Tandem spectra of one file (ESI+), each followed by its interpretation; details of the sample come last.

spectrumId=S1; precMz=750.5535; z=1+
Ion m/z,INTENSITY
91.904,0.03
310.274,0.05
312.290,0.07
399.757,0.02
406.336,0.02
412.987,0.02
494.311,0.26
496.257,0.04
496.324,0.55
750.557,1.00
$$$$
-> Unknown. Observed at 10.3 min.

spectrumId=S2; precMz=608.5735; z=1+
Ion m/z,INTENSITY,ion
83.086,0.15,C6H11+
240.233,0.18,C15H30NO+
266.284,0.31,C18H36N+
268.264,0.30,C17H34NO+
294.316,0.25,C20H40N+
309.290,0.36,C19H37N2O+
337.321,0.26,C21H41N2O+
559.520,0.90,C36H67N2O2+ (loss of CH7NO)
577.530,1.00,C36H69N2O3+ (loss of CH5N)
590.560,0.17,
$$$$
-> Level 4: C37H73N3O3 | [M+H]+. Observed at 10.7 min.

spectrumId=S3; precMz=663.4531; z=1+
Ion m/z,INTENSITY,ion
327.078,0.25,
383.141,0.41,C22H24O4P+
439.204,0.60,C26H32O4P+
495.266,1.00,C30H40O4P+
551.329,0.57,C34H48O4P+
607.391,0.36,C38H56O4P+ (loss of C4H8)
663.454,0.09,C42H64O4P+ (precursor)
$$$$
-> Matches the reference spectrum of Tris(2,4-di-tert-butylphenyl)phosphate. Formula C42H63O4P, ion [M+H]+, structure C(C)(C)(C)c1cc(C(C)(C)C)ccc1OP(=O)(Oc1ccc(C(C)(C)C)cc1C(C)(C)C)Oc1ccc(C(C)(C)C)cc1C(C)(C)C. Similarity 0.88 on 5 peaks. Observed at 11.8 min.

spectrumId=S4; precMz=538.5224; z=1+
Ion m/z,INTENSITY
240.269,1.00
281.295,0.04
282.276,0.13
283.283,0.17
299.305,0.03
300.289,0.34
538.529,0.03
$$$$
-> No confident match or formula. Observed at 13.2 min.

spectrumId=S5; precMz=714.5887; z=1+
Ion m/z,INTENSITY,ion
75.044,0.17,C3H7O2+
81.070,0.19,C6H9+
95.086,0.20,C7H11+
109.101,0.13,C8H13+
119.086,0.16,C9H11+
121.101,0.17,C9H13+
242.248,0.17,C15H32NO+
310.311,0.24,C20H40NO+
534.525,1.00,C35H68NO2+
552.536,0.28,C35H70NO3+
$$$$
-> Likely formula C41H79NO8 ([M+H]+, ion C41H80NO8+). Class: Sphingolipids. Estimated probability 0.90. Observed at 10.0 min.

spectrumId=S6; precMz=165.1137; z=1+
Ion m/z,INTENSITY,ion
83.061,0.21,C4H7N2+ (loss of C4H6N2)
107.061,0.83,C6H7N2+ (loss of C2H6N2)
123.092,0.04,C7H11N2+ (loss of CH2N2)
124.087,0.39,C6H10N3+ (loss of C2H3N)
147.092,0.02,
148.087,1.00,C8H10N3+ (loss of NH3)
165.114,0.57,C8H13N4+ (precursor)
$$$$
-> Composition C8H13N4+; not identified further. Estimated probability 1.00. Observed at 13.7 min.

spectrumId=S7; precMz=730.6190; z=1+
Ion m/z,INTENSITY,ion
81.070,0.08,C6H9+
256.264,0.13,C16H34NO+
266.285,0.11,C18H36N+
270.279,0.16,C17H36NO+
280.300,0.16,C19H38N+
284.295,0.19,C18H38NO+
298.310,0.24,C19H40NO+
536.540,1.00,C35H70NO2+
550.556,0.25,C36H72NO2+
554.551,0.23,C35H72NO3+
$$$$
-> Composition C42H84NO8+; not identified further. Class: Sphingolipids. Estimated probability 0.99. Observed at 11.1 min.

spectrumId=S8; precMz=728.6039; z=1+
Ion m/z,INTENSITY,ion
81.070,0.09,C6H9+
95.086,0.15,C7H11+
121.101,0.09,C9H13+
242.248,0.11,C15H32NO+
278.285,0.11,C19H36N+
306.316,0.09,C21H40N+
310.311,0.09,C20H40NO+
324.326,0.15,C21H42NO+
548.541,1.00,C36H70NO2+
566.551,0.43,C36H72NO3+
$$$$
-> Composition C42H82NO8+; not identified further. Estimated probability 0.99. Observed at 10.7 min.

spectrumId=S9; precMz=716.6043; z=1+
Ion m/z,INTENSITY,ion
81.070,0.10,C6H9+
95.086,0.13,C7H11+
256.265,0.12,C16H34NO+
270.280,0.13,C17H36NO+
280.300,0.13,C19H38N+
284.295,0.16,C18H38NO+
298.311,0.19,C19H40NO+
522.522,0.12,
536.540,1.00,C35H70NO2+
554.552,0.25,C35H72NO3+
$$$$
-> Lipid HexCer 35:0;O2 (C41H81NO8, [M+H]+); chains and positions are not fixed. Estimated probability 0.98. Observed at 10.6 min.

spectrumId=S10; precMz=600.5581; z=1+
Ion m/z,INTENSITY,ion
81.070,0.07,C6H9+
86.060,0.14,C4H8NO+
95.086,0.14,C7H11+
264.269,0.50,C18H34N+
282.279,1.00,C18H36NO+
300.291,0.15,C18H38NO2+
368.316,0.18,
546.524,0.14,C36H68NO2+ (loss of 3 H2O)
564.536,0.61,C36H70NO3+ (loss of 2 H2O)
582.546,0.30,C36H72NO4+ (loss of H2O)
$$$$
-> Likely formula C36H73NO5 ([M+H]+, ion C36H74NO5+). Estimated probability 0.94. Observed at 10.6 min.

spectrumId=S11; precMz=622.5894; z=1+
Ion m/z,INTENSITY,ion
97.101,0.09,C7H13+
111.117,0.08,C8H15+
251.238,0.11,C17H31O+
268.264,0.48,C17H34NO+
292.301,0.09,C20H38N+
294.316,0.39,C20H40N+
337.321,0.86,C21H41N2O+
338.304,0.10,C21H40NO2+
587.551,0.65,C38H71N2O2+ (loss of H2O + NH3)
605.563,1.00,C38H73N2O3+ (loss of NH3)
$$$$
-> Formula only (level 4): C38H75N3O3, [M+H]+. Observed at 11.7 min.

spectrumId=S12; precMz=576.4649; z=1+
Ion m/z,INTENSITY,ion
77.006,0.04,C2H5OS+
85.101,0.14,C6H13+
97.101,0.11,C7H13+
105.001,1.00,C3H5O2S+
111.117,0.09,C8H15+
123.011,0.08,C3H7O3S+
273.188,0.06,C15H29O2S+
291.199,0.05,C15H31O3S+
345.210,0.13,
531.408,0.12,C30H59O5S+ (loss of C2H7N)
$$$$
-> Likely formula C32H62O5S ([M+NH4]+, ion C32H66NO5S+). Class: Carboxylic acids and derivatives. Estimated probability 0.95. Observed at 10.4 min.

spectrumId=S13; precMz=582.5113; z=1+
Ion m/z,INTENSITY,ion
95.086,0.17,C7H11+
278.248,0.18,C18H32NO+
292.264,0.20,C19H34NO+
296.258,0.19,C18H34NO2+
310.274,1.00,C19H36NO2+
328.285,0.26,C19H38NO3+
338.307,0.29,C21H40NO2+
546.489,0.36,C35H64NO3+ (loss of 2 H2O)
550.484,0.15,C34H64NO4+ (loss of CH4O)
564.498,0.61,C35H66NO4+ (loss of H2O)
$$$$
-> Best ion formula, uncertain: C35H68NO5+. Estimated probability 0.61. Observed at 10.4 min.

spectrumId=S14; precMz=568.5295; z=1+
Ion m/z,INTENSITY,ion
256.263,0.27,C16H34NO+
280.264,0.96,C18H34NO+
294.280,0.26,C19H36NO+
298.274,0.43,C18H36NO2+
308.296,0.23,
312.290,1.00,C19H38NO2+
330.302,0.16,
340.321,0.25,C21H42NO2+
536.503,0.47,C34H66NO3+ (loss of CH4O)
550.520,0.92,C35H68NO3+ (loss of H2O)
$$$$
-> Likely formula C35H69NO4 ([M+H]+, ion C35H70NO4+). Estimated probability 0.98. Observed at 11.4 min.

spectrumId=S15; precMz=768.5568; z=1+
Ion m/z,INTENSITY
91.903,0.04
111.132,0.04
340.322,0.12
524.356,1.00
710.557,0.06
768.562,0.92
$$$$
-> Unassigned. Observed at 9.9 min.

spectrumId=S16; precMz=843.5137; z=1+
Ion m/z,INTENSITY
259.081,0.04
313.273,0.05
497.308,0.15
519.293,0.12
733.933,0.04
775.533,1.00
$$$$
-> No annotation. Observed at 10.8 min.

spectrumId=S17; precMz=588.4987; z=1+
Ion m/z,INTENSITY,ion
95.086,0.37,C7H11+
102.055,0.26,C4H8NO2+
107.086,0.21,C8H11+
109.101,0.27,C8H13+
163.148,0.25,C12H19+
191.180,0.28,C14H23+
201.164,0.26,C15H21+
552.478,0.32,C37H62NO2+ (loss of 2 H2O)
570.489,0.60,C37H64NO3+ (loss of H2O)
588.498,1.00,C37H66NO4+ (precursor)
$$$$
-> Likely formula C37H65NO4 ([M+H]+, ion C37H66NO4+). Class: Prenol lipids. Estimated probability 0.88. Observed at 10.0 min.
Structure candidates for C37H65NO4 [M+H]+, most likely first: CC(=O)NCC(O)C(O)C(O)CCC(C)C1CCC2(C)C1CCC1(C)C2CCC2C3(C)CCCC(C)(C)C3CCC21C (in silico): 15%; CC(=O)OC(CN)C(O)C(O)CCC(C)C1CCC2(C)C1CCC1(C)C2CCC2C3(C)CCCC(C)(C)C3CCC21C: 7%; not listed: 78%

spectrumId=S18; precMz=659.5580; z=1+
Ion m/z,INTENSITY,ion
99.055,0.60,C4H7N2O+
100.039,0.37,C4H6NO2+
265.216,0.33,C17H29O2+
282.243,0.45,C17H32NO2+
292.227,0.55,C18H30NO2+
310.238,0.46,C18H32NO3+
314.305,1.00,C19H40NO2+
327.265,0.33,C18H35N2O3+
641.546,0.71,C37H73N2O6+ (loss of H2O)
659.558,0.35,C37H75N2O7+ (precursor)
$$$$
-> Formula C37H74N2O7 ([M+H]+), rings plus double bonds: 2. No structure assigned. Observed at 10.0 min.

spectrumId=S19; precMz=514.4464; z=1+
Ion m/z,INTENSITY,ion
81.070,0.09,C6H9+
93.070,0.11,C7H9+
95.086,0.09,C7H11+
121.101,0.13,C9H13+
376.394,0.86,C26H50N+
394.404,0.15,C26H52NO+
418.404,0.21,C28H52NO+ (loss of C2H8O4)
436.415,1.00,C28H54NO2+ (loss of C2H6O3)
454.426,0.24,C28H56NO3+ (loss of C2H4O2)
496.436,0.15,C30H58NO4+ (loss of H2O)
$$$$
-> Likely formula C30H59NO5 ([M+H]+, ion C30H60NO5+). Estimated probability 0.98. Observed at 9.7 min.

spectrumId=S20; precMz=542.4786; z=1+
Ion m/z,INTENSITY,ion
81.070,0.12,C6H9+
93.070,0.12,C7H9+
95.086,0.08,C7H11+
121.101,0.12,C9H13+
404.426,0.77,C28H54N+
422.437,0.12,C28H56NO+
446.435,0.24,C30H56NO+ (loss of C2H8O4)
464.447,1.00,C30H58NO2+ (loss of C2H6O3)
482.456,0.24,C30H60NO3+ (loss of C2H4O2)
524.468,0.17,C32H62NO4+ (loss of H2O)
$$$$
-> Likely formula C32H63NO5 ([M+H]+, ion C32H64NO5+). Class: Carboxylic acids and derivatives. Estimated probability 0.87. Observed at 10.7 min.
Structure candidates for C32H63NO5 [M+H]+, most likely first: CCCCCCCCCCCCCCCCCCCCCCCCC(OC(C)=O)C(O)C(CO)NC(C)=O (in silico): 21%; not listed: 79%

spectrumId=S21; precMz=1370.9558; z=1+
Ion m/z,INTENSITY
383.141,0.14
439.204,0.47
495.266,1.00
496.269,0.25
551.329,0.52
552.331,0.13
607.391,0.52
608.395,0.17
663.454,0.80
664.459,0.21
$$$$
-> No confident match or formula. Observed at 11.8 min.

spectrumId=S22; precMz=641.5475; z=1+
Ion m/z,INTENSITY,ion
95.086,0.25,C7H11+
248.238,0.24,C17H30N+
266.248,0.56,C17H32NO+
276.232,1.00,C18H30NO+
293.259,0.46,C18H33N2O+
294.243,0.64,C18H32NO2+
312.253,0.26,C18H34NO3+
605.525,0.43,C37H69N2O4+ (loss of 2 H2O)
606.511,0.29,C37H68NO5+ (loss of H2O + NH3)
623.537,0.36,C37H71N2O5+ (loss of H2O)
$$$$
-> Best ion formula, uncertain: C37H73N2O6+. Estimated probability 0.84. Observed at 9.8 min.

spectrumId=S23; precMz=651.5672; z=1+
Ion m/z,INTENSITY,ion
97.076,0.03,
115.087,1.00,C5H11N2O+
141.066,0.05,C6H9N2O2+
333.290,0.04,C21H37N2O+
347.305,0.03,
351.301,0.20,C21H39N2O2+
365.317,0.21,C22H41N2O2+
369.311,0.07,C21H41N2O3+
383.328,0.04,
$$$$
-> Likely formula C39H74N2O5 ([M+H]+, ion C39H75N2O5+). Estimated probability 0.93. Observed at 12.0 min.
Structure candidates for C39H74N2O5 [M+H]+, most likely first: CCCCCCCCC=CCCCCCCCC(=O)OC(CCCCCCCCCCCCC)CC(=O)NC(CCCN)C(=O)O (in silico): 9%; CCCCCCCCC=CCCCCCCCC(=O)OC(CCCCCCCC)CCCCCCC(=O)NC(CCCN)C(=O)O: 7%; not listed: 84%

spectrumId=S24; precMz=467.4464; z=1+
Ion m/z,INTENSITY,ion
81.070,0.54,C6H9+
95.086,0.73,C7H11+
97.101,0.35,C7H13+
109.101,0.52,C8H13+
121.101,0.38,C9H13+
127.112,0.40,C8H15O+
141.127,0.34,C9H17O+
413.413,0.43,C30H53+ (loss of 3 H2O)
431.424,1.00,C30H55O+ (loss of 2 H2O)
449.436,0.92,C30H57O2+ (loss of H2O)
$$$$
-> Likely formula C30H58O3 ([M+H]+, ion C30H59O3+). Estimated probability 0.77. Observed at 9.9 min.

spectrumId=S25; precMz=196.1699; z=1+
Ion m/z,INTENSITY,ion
81.070,0.08,C6H9+
83.086,0.10,C6H11+
85.065,0.22,C5H9O+
95.086,0.16,C7H11+
99.081,0.46,C6H11O+ (loss of C6H11N)
137.107,0.16,
137.133,0.17,C10H17+ (loss of C2H5NO)
154.159,0.12,C10H20N+ (loss of C2H2O)
155.143,0.44,C10H19O+ (loss of C2H3N)
196.170,1.00,C12H22NO+ (precursor)
$$$$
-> Composition C12H22NO+; not identified further. Estimated probability 0.93. Observed at 13.7 min.

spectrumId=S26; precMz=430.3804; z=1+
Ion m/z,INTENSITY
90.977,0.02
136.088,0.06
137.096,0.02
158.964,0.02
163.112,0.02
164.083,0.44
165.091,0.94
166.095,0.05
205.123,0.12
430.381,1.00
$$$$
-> Unknown. Observed at 11.0 min.

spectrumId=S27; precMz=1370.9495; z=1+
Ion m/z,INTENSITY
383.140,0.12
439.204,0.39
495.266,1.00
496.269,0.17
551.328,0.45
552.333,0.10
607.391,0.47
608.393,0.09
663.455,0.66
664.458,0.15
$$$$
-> No confident match or formula. Observed at 11.8 min.

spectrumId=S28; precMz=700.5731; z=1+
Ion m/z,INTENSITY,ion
95.086,0.11,C7H11+
264.269,0.78,C18H34N+
278.285,1.00,C19H36N+
282.280,0.23,C18H36NO+
296.295,0.14,C19H38NO+
502.498,0.11,C34H64NO+
520.509,0.89,C34H66NO2+
538.522,0.36,C34H68NO3+
682.561,0.11,C40H76NO7+ (loss of H2O)
700.581,0.17,
$$$$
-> Fragments are those of a hexosylceramide. Mass fits HexCer 34:1;O2, C40H77NO8, as [M+H]+. Observed at 9.9 min.

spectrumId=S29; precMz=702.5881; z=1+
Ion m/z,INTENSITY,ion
81.070,0.05,C6H9+
95.086,0.07,C7H11+
242.248,0.21,C15H32NO+
270.279,0.07,C17H36NO+
280.300,0.14,C19H38N+
298.311,0.29,C19H40NO+
316.321,0.06,C19H42NO2+
504.515,0.06,C34H66NO+
522.525,1.00,C34H68NO2+
540.535,0.24,C34H70NO3+
$$$$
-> Composition C40H80NO8+; not identified further. Estimated probability 1.00. Observed at 10.2 min.

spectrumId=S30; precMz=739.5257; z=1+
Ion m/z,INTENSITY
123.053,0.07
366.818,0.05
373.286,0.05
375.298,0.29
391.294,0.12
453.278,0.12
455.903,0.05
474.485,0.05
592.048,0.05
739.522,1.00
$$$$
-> Unknown. Observed at 11.1 min.

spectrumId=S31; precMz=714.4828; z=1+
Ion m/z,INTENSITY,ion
75.044,1.00,C3H7O2+
81.070,0.42,C6H9+
95.086,0.54,C7H11+
107.086,0.39,C8H11+
119.086,0.66,C9H11+
121.101,0.50,C9H13+
133.101,0.38,C10H13+
145.101,0.45,C11H13+
157.101,0.42,C12H13+
534.525,0.77,
$$$$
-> Precursor ion composition C38H68NO11+; no structure assigned. Observed at 10.0 min.

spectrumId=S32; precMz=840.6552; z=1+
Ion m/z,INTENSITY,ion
81.070,0.16,C6H9+
95.086,0.16,C7H11+
109.101,0.11,C8H13+
121.101,0.10,C9H13+
262.253,0.46,C18H32N+
280.264,0.39,C18H34NO+
298.274,0.16,C18H36NO2+
642.581,0.21,C42H76NO3+
660.593,1.00,C42H78NO4+
678.603,0.17,C42H80NO5+
$$$$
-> Lipid HexCer 42:3;O4 (C48H89NO10, [M+H]+); chains and positions are not fixed. Estimated probability 0.92. Observed at 10.8 min.

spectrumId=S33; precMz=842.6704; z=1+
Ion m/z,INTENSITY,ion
86.060,0.10,C4H8NO+
95.086,0.09,C7H11+
252.269,0.10,C17H34N+
264.269,0.43,C18H34N+
265.253,0.13,C18H33O+
282.279,0.79,C18H36NO+
300.289,0.23,C18H38NO2+
644.597,0.16,C42H78NO3+
662.609,1.00,C42H80NO4+
680.615,0.19,
$$$$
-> Likely formula C48H91NO10 ([M+H]+, ion C48H92NO10+). Class: Sphingolipids. Estimated probability 0.96. Observed at 11.4 min.

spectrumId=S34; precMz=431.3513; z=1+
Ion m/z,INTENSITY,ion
85.102,0.09,C6H13+
151.076,0.22,C9H11O2+
165.055,0.10,C9H9O3+
165.092,0.10,C10H13O2+
167.070,1.00,C9H11O3+
189.091,0.09,C12H13O2+
193.086,0.13,C11H13O3+
203.107,0.07,C13H15O2+
207.102,0.15,C12H15O3+
431.352,0.36,C28H47O3+ (precursor)
$$$$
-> Best ion formula, uncertain: C28H47O3+. Estimated probability 0.78. Observed at 10.5 min.

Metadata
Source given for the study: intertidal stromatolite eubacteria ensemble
Acquired on: Q Exactive
Preparation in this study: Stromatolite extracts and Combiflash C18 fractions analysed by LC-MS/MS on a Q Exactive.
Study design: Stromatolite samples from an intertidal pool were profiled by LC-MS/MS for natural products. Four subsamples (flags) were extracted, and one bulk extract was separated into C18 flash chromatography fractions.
Setting: intertidal pool
Project: South African Stromatolites 03/18 Scoenmakerskop
Accession: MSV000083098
